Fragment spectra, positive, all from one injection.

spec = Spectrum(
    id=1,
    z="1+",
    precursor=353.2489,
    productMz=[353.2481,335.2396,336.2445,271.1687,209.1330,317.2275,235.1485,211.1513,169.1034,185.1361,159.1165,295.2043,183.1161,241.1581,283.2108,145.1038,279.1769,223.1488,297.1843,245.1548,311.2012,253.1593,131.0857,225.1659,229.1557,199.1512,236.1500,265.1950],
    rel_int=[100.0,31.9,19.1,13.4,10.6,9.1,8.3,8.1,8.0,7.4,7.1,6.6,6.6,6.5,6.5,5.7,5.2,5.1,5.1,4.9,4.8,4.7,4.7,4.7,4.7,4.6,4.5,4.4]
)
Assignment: The ion is C24H33O2+. May be an in-source fragment. Retention time: 4.0 min.
Assigned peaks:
  353.2481 = precursor
  335.2396 = C24H31O+ (loss of H2O)
  317.2275 = C24H29+ (loss of 2 H2O)
  311.2012 = C21H27O2+ (loss of C3H6)
  297.1843 = C20H25O2+ (loss of C4H8)
  279.1769 = C20H23O+ (loss of C4H10O)
  271.1687 = C18H23O2+ (loss of C6H10)
  265.1950 = C20H25+ (loss of C4H8O2)
  253.1593 = C18H21O+
  245.1548 = C16H21O2+
  241.1581 = C17H21O+
  235.1485 = C18H19+
  225.1659 = C17H21+
  223.1488 = C17H19+
  211.1513 = C16H19+
  209.1330 = C16H17+
  199.1512 = C15H19+
  169.1034 = C13H13+
  159.1165 = C12H15+
  131.0857 = C10H11+

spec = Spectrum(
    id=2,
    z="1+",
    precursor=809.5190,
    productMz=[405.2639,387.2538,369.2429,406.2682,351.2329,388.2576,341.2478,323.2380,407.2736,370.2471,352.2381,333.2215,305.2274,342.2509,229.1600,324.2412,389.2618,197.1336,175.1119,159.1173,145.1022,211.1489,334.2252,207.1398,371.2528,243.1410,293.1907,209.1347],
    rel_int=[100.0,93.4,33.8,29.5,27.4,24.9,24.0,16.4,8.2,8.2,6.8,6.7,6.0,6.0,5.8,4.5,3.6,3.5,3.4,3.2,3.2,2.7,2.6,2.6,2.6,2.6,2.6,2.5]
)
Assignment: The ion is C48H73O10+. Retention time: 4.0 min.
Assigned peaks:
  387.2538 = C24H35O4+
  369.2429 = C24H33O3+
  351.2329 = C24H31O2+
  341.2478 = C23H33O2+
  333.2215 = C24H29O+
  323.2380 = C23H31O+
  305.2274 = C23H29+
  229.1600 = C16H21O+

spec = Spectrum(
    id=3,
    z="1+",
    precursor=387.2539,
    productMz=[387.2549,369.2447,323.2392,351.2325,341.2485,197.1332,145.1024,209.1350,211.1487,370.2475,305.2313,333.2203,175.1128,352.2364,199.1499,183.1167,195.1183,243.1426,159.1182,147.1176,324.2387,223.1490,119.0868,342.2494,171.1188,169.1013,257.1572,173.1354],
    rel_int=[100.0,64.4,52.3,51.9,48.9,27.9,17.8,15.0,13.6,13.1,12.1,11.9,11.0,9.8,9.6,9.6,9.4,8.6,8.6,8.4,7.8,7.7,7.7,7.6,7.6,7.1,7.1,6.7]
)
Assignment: The ion is C24H35O4+. Co-elutes with scan 2, which gives this ion as a fragment: possibly formed in the source. Retention time: 4.0 min.
Assigned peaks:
  387.2549 = precursor
  369.2447 = C24H33O3+ (loss of H2O)
  351.2325 = C24H31O2+ (loss of 2 H2O)
  341.2485 = C23H33O2+ (loss of CH2O2)
  333.2203 = C24H29O+ (loss of 3 H2O)
  323.2392 = C23H31O+ (loss of CH2O2 + H2O)
  305.2313 = C23H29+ (loss of CH6O4)
  257.1572 = C17H21O2+
  223.1490 = C17H19+
  211.1487 = C16H19+
  209.1350 = C16H17+
  199.1499 = C15H19+
  197.1332 = C15H17+
  195.1183 = C15H15+
  183.1167 = C14H15+
  175.1128 = C12H15O+
  171.1188 = C13H15+
  169.1013 = C13H13+
  159.1182 = C12H15+
  147.1176 = C11H15+
  145.1024 = C11H13+
  119.0868 = C9H11+

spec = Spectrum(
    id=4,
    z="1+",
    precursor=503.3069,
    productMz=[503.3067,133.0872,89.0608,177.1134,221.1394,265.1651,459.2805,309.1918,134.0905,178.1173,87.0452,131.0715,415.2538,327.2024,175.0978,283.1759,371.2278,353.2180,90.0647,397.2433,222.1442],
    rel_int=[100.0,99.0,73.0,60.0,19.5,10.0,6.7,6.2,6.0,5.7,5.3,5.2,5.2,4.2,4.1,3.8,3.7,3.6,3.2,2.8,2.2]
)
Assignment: Neutral formula C22H46O12 ([M+H]+); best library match undecaethylene glycol, SMILES OCCOCCOCCOCCOCCOCCOCCOCCOCCOCCOCCO. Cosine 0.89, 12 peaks. Retention time: 2.8 min.
Assigned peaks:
  503.3067 = precursor
  459.2805 = C20H43O11+ (loss of C2H4O)
  327.2024 = C14H31O8+ (*OCCOCCOCCOCCOCCOCCOCCO)
  283.1759 = C12H27O7+ (*OCCOCCOCCOCCOCCOCCO)
  265.1651 = C12H25O6+ (*CCOCCOCCOCCOCCOCCO)
  221.1394 = C10H21O5+ (*CCOCCOCCOCCOCCO)
  177.1134 = C8H17O4+ (*CCOCCOCCOCCO)
  175.0978 = C8H15O4+
  131.0715 = C6H11O3+
  89.0608 = C4H9O2+ (*CCOCCO)
  87.0452 = C4H7O2+

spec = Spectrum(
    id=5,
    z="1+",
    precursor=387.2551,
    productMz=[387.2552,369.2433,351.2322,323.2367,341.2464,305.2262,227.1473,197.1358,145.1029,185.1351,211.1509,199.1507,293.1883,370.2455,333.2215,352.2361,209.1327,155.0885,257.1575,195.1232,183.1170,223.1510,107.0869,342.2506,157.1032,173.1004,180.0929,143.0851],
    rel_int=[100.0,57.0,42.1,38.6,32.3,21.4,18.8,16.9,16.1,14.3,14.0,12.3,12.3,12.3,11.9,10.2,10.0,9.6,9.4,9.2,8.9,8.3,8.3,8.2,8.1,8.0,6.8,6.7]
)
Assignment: The ion is C24H35O4+. Retention time: 4.0 min.
Assigned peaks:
  387.2552 = precursor
  369.2433 = C24H33O3+ (loss of H2O)
  351.2322 = C24H31O2+ (loss of 2 H2O)
  333.2215 = C24H29O+ (loss of 3 H2O)
  323.2367 = C23H31O+ (loss of CH2O2 + H2O)
  305.2262 = C23H29+ (loss of CH6O4)
  257.1575 = C17H21O2+
  223.1510 = C17H19+
  211.1509 = C16H19+
  209.1327 = C16H17+
  199.1507 = C15H19+
  185.1351 = C14H17+
  183.1170 = C14H15+
  157.1032 = C12H13+
  145.1029 = C11H13+
  143.0851 = C11H11+
  107.0869 = C8H11+

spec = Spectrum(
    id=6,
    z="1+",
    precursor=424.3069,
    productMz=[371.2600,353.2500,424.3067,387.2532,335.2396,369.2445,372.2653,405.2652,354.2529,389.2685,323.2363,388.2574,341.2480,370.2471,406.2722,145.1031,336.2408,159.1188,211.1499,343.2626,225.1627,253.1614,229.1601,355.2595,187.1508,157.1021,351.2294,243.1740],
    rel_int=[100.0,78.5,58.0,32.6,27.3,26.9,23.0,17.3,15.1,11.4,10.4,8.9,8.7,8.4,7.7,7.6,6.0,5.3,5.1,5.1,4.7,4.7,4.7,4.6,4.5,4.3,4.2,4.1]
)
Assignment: The ion is C24H42NO5+. Retention time: 4.0 min.
Ranked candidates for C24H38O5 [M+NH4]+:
  0.13 3-alpha-7-beta-12-keto, CC(CCC(=O)O)C1CCC2C3C(O)CC4CC(O)CCC4(C)C3CC(=O)C12C
  0.09 3beta,7alpha,12alpha-Trihydroxychol-5-en-24-oic Acid, CC(CCC(=O)O)C1CCC2C3C(O)C=C4CC(O)CCC4(C)C3CC(O)C12C
  0.08 7-Ketodeoxycholic acid, CC(CCC(=O)O)C1CCC2C3C(=O)CC4CC(O)CCC4(C)C3CC(O)C12C
  0.05 3-Dehydrocholic acid, CC(CCC(=O)O)C1CCC2C3C(O)CC4CC(=O)CCC4(C)C3CC(O)C12C
  0.65 other
Assigned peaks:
  424.3067 = precursor
  389.2685 = C24H37O4+ (loss of H2O + NH3)
  371.2600 = C24H35O3+ (loss of 2 H2O + NH3)
  353.2500 = C24H33O2+ (loss of H9NO3)
  343.2626 = C23H35O2+ (loss of CH7NO3)
  341.2480 = C23H33O2+ (loss of CH9NO3)
  335.2396 = C24H31O+ (loss of H11NO4)
  323.2363 = C23H31O+
  229.1601 = C16H21O+
  211.1499 = C16H19+
  187.1508 = C14H19+
  159.1188 = C12H15+
  157.1021 = C12H13+
  145.1031 = C11H13+

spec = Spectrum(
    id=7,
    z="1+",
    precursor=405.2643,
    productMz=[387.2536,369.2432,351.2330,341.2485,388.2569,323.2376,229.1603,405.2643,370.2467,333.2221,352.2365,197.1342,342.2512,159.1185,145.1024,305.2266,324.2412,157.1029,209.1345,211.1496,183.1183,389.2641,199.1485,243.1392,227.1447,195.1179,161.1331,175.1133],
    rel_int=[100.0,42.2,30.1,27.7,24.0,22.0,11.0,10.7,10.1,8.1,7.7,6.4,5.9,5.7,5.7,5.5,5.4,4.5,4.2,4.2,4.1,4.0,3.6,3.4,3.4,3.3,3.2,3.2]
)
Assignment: [M+H]+ of C24H36O5. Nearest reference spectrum 3a-7,12-diketo-cholanic-acid, CC(CCC(=O)O)C1CCC2C3C(=O)CC4CC(O)CCC4(C)C3CC(=O)C12C; the fit is partial, so an isomer is as likely. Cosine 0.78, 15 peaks. May be an in-source fragment of scan 6. Retention time: 4.0 min.
Assigned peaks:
  405.2643 = precursor
  387.2536 = C24H35O4+ (loss of H2O)
  369.2432 = C24H33O3+ (loss of 2 H2O)
  351.2330 = C24H31O2+ (loss of 3 H2O)
  341.2485 = C23H33O2+ (loss of CH2O2 + H2O)
  333.2221 = C24H29O+ (loss of H8O4)
  323.2376 = C23H31O+ (loss of CH6O4)
  305.2266 = C23H29+
  243.1392 = C16H19O2+
  211.1496 = C16H19+
  199.1485 = C15H19+
  197.1342 = C15H17+
  195.1179 = C15H15+

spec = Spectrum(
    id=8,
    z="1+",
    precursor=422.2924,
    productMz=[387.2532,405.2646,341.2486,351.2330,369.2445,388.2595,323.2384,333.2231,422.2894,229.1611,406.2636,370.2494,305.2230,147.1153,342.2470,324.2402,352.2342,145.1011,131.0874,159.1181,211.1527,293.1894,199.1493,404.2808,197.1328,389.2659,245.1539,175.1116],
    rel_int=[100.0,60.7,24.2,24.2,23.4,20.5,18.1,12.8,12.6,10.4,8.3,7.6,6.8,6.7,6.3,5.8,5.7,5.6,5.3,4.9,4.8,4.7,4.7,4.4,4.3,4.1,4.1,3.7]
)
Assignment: The ion is C24H40NO5+. Likely class: Steroids and steroid derivatives. Retention time: 4.0 min.
Assigned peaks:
  422.2894 = precursor
  406.2636 = C23H36NO5+ (loss of CH4)
  405.2646 = C24H37O5+ (loss of NH3)
  404.2808 = C24H38NO4+ (loss of H2O)
  387.2532 = C24H35O4+ (loss of H2O + NH3)
  369.2445 = C24H33O3+ (loss of 2 H2O + NH3)
  351.2330 = C24H31O2+ (loss of H9NO3)
  342.2470 = C22H32NO2+ (loss of C2H8O3)
  341.2486 = C23H33O2+ (loss of CH7NO3)
  333.2231 = C24H29O+ (loss of H11NO4)
  323.2384 = C23H31O+ (loss of CH9NO4)
  293.1894 = C21H25O+
  245.1539 = C16H21O2+
  229.1611 = C16H21O+
  199.1493 = C15H19+
  197.1328 = C15H17+
  159.1181 = C12H15+
  145.1011 = C11H13+
  131.0874 = C10H11+

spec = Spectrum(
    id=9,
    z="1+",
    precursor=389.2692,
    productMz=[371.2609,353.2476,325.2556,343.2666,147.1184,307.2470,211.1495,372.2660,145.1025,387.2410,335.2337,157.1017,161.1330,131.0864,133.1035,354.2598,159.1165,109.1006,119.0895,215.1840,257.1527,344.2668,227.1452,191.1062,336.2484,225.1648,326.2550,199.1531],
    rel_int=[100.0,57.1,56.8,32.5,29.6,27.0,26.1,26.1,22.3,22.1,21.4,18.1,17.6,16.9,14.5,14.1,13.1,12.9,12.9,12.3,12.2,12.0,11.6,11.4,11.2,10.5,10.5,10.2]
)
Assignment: The ion is C24H37O4+. Retention time: 3.7 min.
Assigned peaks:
  371.2609 = C24H35O3+ (loss of H2O)
  353.2476 = C24H33O2+ (loss of 2 H2O)
  343.2666 = C23H35O2+ (loss of CH2O2)
  325.2556 = C23H33O+ (loss of CH2O2 + H2O)
  307.2470 = C23H31+ (loss of CH6O4)
  227.1452 = C16H19O+
  225.1648 = C17H21+
  211.1495 = C16H19+
  191.1062 = C12H15O2+
  161.1330 = C12H17+
  159.1165 = C12H15+
  157.1017 = C12H13+
  147.1184 = C11H15+
  145.1025 = C11H13+
  131.0864 = C10H11+
  109.1006 = C8H13+

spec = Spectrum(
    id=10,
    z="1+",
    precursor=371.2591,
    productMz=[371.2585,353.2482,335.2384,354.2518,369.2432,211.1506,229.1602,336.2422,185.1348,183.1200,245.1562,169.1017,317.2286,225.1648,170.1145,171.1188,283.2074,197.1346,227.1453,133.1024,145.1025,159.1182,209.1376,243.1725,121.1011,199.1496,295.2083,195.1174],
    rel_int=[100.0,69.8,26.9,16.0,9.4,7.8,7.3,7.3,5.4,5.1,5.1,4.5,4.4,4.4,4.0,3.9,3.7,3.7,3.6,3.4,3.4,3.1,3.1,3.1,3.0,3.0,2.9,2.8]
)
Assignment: The ion is C24H35O3+. May be an in-source fragment. Retention time: 4.0 min.
Assigned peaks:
  371.2585 = precursor
  353.2482 = C24H33O2+ (loss of H2O)
  335.2384 = C24H31O+ (loss of 2 H2O)
  317.2286 = C24H29+ (loss of 3 H2O)
  295.2083 = C21H27O+ (loss of C3H8O2)
  283.2074 = C20H27O+ (loss of C4H8O2)
  245.1562 = C16H21O2+
  229.1602 = C16H21O+
  227.1453 = C16H19O+
  225.1648 = C17H21+
  211.1506 = C16H19+
  199.1496 = C15H19+
  197.1346 = C15H17+
  185.1348 = C14H17+
  171.1188 = C13H15+
  169.1017 = C13H13+
  159.1182 = C12H15+
  145.1025 = C11H13+
  121.1011 = C9H13+

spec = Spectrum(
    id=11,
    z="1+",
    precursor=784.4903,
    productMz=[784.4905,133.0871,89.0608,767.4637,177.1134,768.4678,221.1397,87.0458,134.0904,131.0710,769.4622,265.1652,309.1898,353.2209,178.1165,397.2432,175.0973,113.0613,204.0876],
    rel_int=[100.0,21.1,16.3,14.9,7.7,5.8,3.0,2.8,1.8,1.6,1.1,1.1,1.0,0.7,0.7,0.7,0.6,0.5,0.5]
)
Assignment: The ion is C34H74NO18+. Retention time: 3.2 min.
Assigned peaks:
  784.4905 = precursor
  767.4637 = C34H71O18+ (loss of NH3)
  309.1898 = C21H25O2+
  265.1652 = C12H25O6+
  221.1397 = C10H21O5+
  177.1134 = C8H17O4+
  131.0710 = C6H11O3+
  89.0608 = C4H9O2+
  87.0458 = C4H7O2+

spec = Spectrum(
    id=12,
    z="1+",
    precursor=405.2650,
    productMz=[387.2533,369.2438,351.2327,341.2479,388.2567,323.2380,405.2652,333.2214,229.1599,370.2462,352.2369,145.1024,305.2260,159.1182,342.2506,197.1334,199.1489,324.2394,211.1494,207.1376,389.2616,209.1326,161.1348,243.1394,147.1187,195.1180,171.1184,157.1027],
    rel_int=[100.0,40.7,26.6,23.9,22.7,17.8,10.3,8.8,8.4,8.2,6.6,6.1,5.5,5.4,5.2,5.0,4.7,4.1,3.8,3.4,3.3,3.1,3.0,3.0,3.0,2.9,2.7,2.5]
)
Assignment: Tentative: 3a-7,12-diketo-cholanic-acid (C24H36O5, [M+H]+), CC(CCC(=O)O)C1CCC2C3C(=O)CC4CC(O)CCC4(C)C3CC(=O)C12C, or a close isomer. Ambiguous: CC(CCC(=O)O)C1CCC2C3C(=O)C(=O)C4CC(O)CCC4(C)C3CCC12C fits too. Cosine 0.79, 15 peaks. Possibly an in-source product of scan 6. Retention time: 4.0 min.
Assigned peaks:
  405.2652 = precursor
  387.2533 = C24H35O4+ (loss of H2O)
  369.2438 = C24H33O3+ (loss of 2 H2O)
  351.2327 = C24H31O2+ (loss of 3 H2O)
  341.2479 = C23H33O2+ (loss of CH2O2 + H2O)
  333.2214 = C24H29O+ (loss of H8O4)
  323.2380 = C23H31O+ (loss of CH6O4)
  305.2260 = C23H29+
  243.1394 = C16H19O2+
  211.1494 = C16H19+
  199.1489 = C15H19+
  197.1334 = C15H17+
  195.1180 = C15H15+

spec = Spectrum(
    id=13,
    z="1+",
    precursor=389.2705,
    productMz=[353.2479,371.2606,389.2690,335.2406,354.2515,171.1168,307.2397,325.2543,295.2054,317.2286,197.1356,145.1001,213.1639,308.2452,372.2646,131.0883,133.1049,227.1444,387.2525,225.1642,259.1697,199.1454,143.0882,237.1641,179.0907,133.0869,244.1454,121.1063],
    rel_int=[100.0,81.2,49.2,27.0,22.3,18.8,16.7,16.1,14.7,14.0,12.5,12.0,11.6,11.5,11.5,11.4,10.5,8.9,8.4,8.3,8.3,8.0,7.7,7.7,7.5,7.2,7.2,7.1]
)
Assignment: The ion is C24H37O4+. May be an in-source fragment. Retention time: 3.9 min.
Assigned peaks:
  389.2690 = precursor
  371.2606 = C24H35O3+ (loss of H2O)
  353.2479 = C24H33O2+ (loss of 2 H2O)
  335.2406 = C24H31O+ (loss of 3 H2O)
  325.2543 = C23H33O+ (loss of CH2O2 + H2O)
  317.2286 = C24H29+ (loss of H8O4)
  295.2054 = C21H27O+ (loss of C3H10O3)
  259.1697 = C17H23O2+
  227.1444 = C16H19O+
  225.1642 = C17H21+
  213.1639 = C16H21+
  197.1356 = C15H17+
  171.1168 = C13H15+

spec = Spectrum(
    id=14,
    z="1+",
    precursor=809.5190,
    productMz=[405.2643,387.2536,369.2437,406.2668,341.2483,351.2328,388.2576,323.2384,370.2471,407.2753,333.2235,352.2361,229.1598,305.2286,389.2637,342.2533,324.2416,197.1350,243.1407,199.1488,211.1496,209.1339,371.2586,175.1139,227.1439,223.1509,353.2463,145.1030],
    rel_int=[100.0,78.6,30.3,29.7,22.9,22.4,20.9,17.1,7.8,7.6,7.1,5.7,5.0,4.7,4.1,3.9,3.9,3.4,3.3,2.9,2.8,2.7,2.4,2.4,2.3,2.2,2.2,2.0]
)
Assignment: The ion is C48H73O10+. Retention time: 3.9 min.
Assigned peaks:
  407.2753 = C31H35+
  387.2536 = C24H35O4+
  369.2437 = C24H33O3+
  351.2328 = C24H31O2+
  341.2483 = C23H33O2+
  333.2235 = C24H29O+
  323.2384 = C23H31O+
  305.2286 = C23H29+
  229.1598 = C16H21O+

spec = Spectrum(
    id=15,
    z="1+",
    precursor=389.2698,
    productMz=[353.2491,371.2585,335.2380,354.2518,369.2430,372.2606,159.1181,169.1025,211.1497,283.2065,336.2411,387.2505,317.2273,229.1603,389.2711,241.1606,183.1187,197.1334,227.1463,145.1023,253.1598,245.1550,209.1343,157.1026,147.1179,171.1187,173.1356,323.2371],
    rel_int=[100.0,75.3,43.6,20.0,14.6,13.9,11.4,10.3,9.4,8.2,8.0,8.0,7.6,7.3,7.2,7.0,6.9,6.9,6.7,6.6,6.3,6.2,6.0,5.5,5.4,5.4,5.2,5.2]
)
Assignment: The ion is C24H37O4+. May be an in-source fragment. Retention time: 4.0 min.
Assigned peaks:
  389.2711 = precursor
  371.2585 = C24H35O3+ (loss of H2O)
  353.2491 = C24H33O2+ (loss of 2 H2O)
  335.2380 = C24H31O+ (loss of 3 H2O)
  323.2371 = C23H31O+ (loss of CH6O3)
  317.2273 = C24H29+ (loss of H8O4)
  283.2065 = C20H27O+
  245.1550 = C16H21O2+
  241.1606 = C17H21O+
  229.1603 = C16H21O+
  227.1463 = C16H19O+
  211.1497 = C16H19+
  209.1343 = C16H17+
  197.1334 = C15H17+
  183.1187 = C14H15+
  171.1187 = C13H15+
  169.1025 = C13H13+
  159.1181 = C12H15+
  157.1026 = C12H13+
  147.1179 = C11H15+
  145.1023 = C11H13+

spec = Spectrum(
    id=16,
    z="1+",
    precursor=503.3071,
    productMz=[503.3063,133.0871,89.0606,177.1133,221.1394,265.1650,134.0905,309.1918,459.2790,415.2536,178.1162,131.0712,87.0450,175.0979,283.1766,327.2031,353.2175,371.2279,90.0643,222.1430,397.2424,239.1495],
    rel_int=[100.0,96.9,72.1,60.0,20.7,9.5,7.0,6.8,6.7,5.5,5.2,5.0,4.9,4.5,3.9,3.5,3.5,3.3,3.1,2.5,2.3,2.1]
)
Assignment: Level 2: undecaethylene glycol | C22H46O12 | [M+H]+ | O(CCOCCO)CCOCCOCCOCCOCCOCCOCCOCCOCCO Isomers are not excluded. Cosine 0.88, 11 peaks. Retention time: 2.8 min.
Assigned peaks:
  503.3063 = precursor
  327.2031 = C14H31O8+ (*OCCOCCOCCOCCOCCOCCOCCO)
  283.1766 = C12H27O7+ (*OCCOCCOCCOCCOCCOCCO)
  265.1650 = C12H25O6+ (*CCOCCOCCOCCOCCOCCO)
  239.1495 = C10H23O6+ (*OCCOCCOCCOCCOCCO)
  221.1394 = C10H21O5+ (*CCOCCOCCOCCOCCO)
  177.1133 = C8H17O4+ (*CCOCCOCCOCCO)
  175.0979 = C8H15O4+
  131.0712 = C6H11O3+
  89.0606 = C4H9O2+ (*CCOCCO)
  87.0450 = C4H7O2+

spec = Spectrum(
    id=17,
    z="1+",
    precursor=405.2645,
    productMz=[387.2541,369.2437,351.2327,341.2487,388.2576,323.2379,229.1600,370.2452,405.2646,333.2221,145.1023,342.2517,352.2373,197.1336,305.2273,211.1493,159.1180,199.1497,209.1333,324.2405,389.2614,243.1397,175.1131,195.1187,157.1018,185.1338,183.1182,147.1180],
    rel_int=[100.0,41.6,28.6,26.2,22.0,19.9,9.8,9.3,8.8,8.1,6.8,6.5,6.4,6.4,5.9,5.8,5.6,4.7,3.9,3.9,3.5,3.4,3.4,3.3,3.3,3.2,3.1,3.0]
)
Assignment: Tentative: 3a-7,12-diketo-cholanic-acid (C24H36O5, [M+H]+), CC(CCC(=O)O)C1CCC2C3C(=O)CC4CC(O)CCC4(C)C3CC(=O)C12C, or a close isomer. The isomer CC(CCC(=O)O)C1CCC2C3C(=O)C(=O)C4CC(O)CCC4(C)C3CCC12C fits about as well. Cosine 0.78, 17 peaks. Retention time: 3.9 min.
Assigned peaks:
  405.2646 = precursor
  387.2541 = C24H35O4+ (loss of H2O)
  369.2437 = C24H33O3+ (loss of 2 H2O)
  351.2327 = C24H31O2+ (loss of 3 H2O)
  341.2487 = C23H33O2+ (loss of CH2O2 + H2O)
  333.2221 = C24H29O+ (loss of H8O4)
  323.2379 = C23H31O+ (loss of CH6O4)
  305.2273 = C23H29+
  243.1397 = C16H19O2+
  211.1493 = C16H19+
  199.1497 = C15H19+
  197.1336 = C15H17+
  195.1187 = C15H15+
  185.1338 = C14H17+

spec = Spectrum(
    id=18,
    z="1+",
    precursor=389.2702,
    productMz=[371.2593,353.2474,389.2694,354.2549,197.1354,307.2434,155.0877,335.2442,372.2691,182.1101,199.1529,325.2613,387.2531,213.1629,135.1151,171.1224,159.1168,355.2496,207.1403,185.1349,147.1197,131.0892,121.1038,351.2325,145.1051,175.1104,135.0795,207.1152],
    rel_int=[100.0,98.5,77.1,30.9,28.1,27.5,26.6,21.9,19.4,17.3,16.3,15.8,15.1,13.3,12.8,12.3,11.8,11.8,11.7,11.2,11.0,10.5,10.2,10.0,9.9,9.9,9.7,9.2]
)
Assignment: The ion is C24H37O4+. May be an in-source fragment. Retention time: 3.9 min.
Assigned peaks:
  389.2694 = precursor
  371.2593 = C24H35O3+ (loss of H2O)
  353.2474 = C24H33O2+ (loss of 2 H2O)
  307.2434 = C23H31+ (loss of CH6O4)
  207.1403 = C13H19O2+
  197.1354 = C15H17+
  185.1349 = C14H17+
  159.1168 = C12H15+
  155.0877 = C12H11+

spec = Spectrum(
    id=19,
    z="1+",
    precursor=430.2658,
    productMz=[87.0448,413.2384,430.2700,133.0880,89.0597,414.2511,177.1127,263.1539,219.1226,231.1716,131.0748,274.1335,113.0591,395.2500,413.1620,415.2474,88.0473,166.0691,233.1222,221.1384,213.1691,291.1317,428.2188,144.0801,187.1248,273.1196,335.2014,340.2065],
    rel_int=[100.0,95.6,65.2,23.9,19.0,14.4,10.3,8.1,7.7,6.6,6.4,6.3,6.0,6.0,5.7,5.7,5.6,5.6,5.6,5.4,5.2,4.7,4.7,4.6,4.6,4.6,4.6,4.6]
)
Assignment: Ion C18H40NO10+, likely [M+NH4]+ of C18H36O10; structure open. Retention time: 2.9 min.
Ranked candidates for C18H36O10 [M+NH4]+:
  0.20 CC(=O)OCCOCCOCCOCCOCCOCCOCCOCCO (in silico)
  0.80 other
Assigned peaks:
  430.2700 = precursor
  413.2384 = C18H37O10+ (loss of NH3)
  273.1196 = C9H21O9+
  221.1384 = C10H21O5+
  219.1226 = C10H19O5+
  177.1127 = C8H17O4+
  113.0591 = C6H9O2+
  89.0597 = C4H9O2+
  87.0448 = C4H7O2+

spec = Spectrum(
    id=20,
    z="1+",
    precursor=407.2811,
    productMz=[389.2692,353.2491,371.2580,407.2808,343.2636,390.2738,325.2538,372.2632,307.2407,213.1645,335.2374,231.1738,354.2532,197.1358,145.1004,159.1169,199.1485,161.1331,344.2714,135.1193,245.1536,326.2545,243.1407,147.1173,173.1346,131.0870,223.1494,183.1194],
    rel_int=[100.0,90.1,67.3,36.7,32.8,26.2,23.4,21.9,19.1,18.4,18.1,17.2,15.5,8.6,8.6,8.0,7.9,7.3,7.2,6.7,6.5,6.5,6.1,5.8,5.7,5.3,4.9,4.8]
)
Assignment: Tentative: 3-alpha-7-beta-12-keto (C24H38O5, [M+H]+), CC(CCC(=O)O)C1CCC2C3C(O)CC4CC(O)CCC4(C)C3CC(=O)C12C, or a close isomer. Retention time: 3.8 min.
Assigned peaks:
  407.2808 = precursor
  389.2692 = C24H37O4+ (loss of H2O)
  371.2580 = C24H35O3+ (loss of 2 H2O)
  353.2491 = C24H33O2+ (loss of 3 H2O)
  343.2636 = C23H35O2+ (loss of CH2O2 + H2O)
  335.2374 = C24H31O+ (loss of H8O4)
  325.2538 = C23H33O+ (loss of CH6O4)
  245.1536 = C16H21O2+
  231.1738 = C16H23O+
  213.1645 = C16H21+
  199.1485 = C15H19+
  183.1194 = C14H15+
  173.1346 = C13H17+
  161.1331 = C12H17+
  159.1169 = C12H15+
  147.1173 = C11H15+
  131.0870 = C10H11+

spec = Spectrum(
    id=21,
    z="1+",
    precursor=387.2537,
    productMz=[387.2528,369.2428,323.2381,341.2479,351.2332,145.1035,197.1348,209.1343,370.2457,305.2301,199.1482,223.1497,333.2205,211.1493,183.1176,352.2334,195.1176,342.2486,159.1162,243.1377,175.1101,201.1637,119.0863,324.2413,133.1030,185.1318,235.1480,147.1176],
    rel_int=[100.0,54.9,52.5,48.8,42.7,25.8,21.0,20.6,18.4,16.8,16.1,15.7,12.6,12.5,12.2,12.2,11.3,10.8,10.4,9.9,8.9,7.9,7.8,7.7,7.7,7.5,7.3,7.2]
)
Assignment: The ion is C24H35O4+. Retention time: 4.0 min.
Assigned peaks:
  387.2528 = precursor
  369.2428 = C24H33O3+ (loss of H2O)
  351.2332 = C24H31O2+ (loss of 2 H2O)
  341.2479 = C23H33O2+ (loss of CH2O2)
  333.2205 = C24H29O+ (loss of 3 H2O)
  323.2381 = C23H31O+ (loss of CH2O2 + H2O)
  305.2301 = C23H29+ (loss of CH6O4)
  243.1377 = C16H19O2+
  223.1497 = C17H19+
  211.1493 = C16H19+
  209.1343 = C16H17+
  201.1637 = C15H21+
  199.1482 = C15H19+
  197.1348 = C15H17+
  195.1176 = C15H15+
  183.1176 = C14H15+
  147.1176 = C11H15+
  145.1035 = C11H13+
  119.0863 = C9H11+

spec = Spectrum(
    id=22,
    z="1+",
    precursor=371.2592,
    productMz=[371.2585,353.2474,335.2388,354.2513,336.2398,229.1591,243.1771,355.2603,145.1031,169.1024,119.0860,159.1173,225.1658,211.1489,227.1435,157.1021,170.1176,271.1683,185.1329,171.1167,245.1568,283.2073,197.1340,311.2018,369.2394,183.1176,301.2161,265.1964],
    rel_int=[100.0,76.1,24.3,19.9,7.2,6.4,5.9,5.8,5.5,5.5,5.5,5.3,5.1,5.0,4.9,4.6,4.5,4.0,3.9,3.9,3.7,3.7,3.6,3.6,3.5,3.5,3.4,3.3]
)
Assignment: The ion is C24H35O3+. May be an in-source fragment. Retention time: 4.0 min.
Assigned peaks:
  371.2585 = precursor
  353.2474 = C24H33O2+ (loss of H2O)
  335.2388 = C24H31O+ (loss of 2 H2O)
  311.2018 = C21H27O2+ (loss of C3H8O)
  301.2161 = C20H29O2+ (loss of C4H6O)
  283.2073 = C20H27O+ (loss of C4H8O2)
  265.1964 = C20H25+
  245.1568 = C16H21O2+
  243.1771 = C17H23O+
  229.1591 = C16H21O+
  227.1435 = C16H19O+
  225.1658 = C17H21+
  211.1489 = C16H19+
  197.1340 = C15H17+
  185.1329 = C14H17+
  183.1176 = C14H15+
  171.1167 = C13H15+
  169.1024 = C13H13+
  159.1173 = C12H15+
  157.1021 = C12H13+
  145.1031 = C11H13+
  119.0860 = C9H11+

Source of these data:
Source: Homo sapiens
Acquired on: maXis
Preparation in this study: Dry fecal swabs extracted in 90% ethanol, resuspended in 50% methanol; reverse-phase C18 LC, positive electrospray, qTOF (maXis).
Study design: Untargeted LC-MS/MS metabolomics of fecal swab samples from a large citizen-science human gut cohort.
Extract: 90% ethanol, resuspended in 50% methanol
Material: feces
Dataset: AmericanGut3K dataset
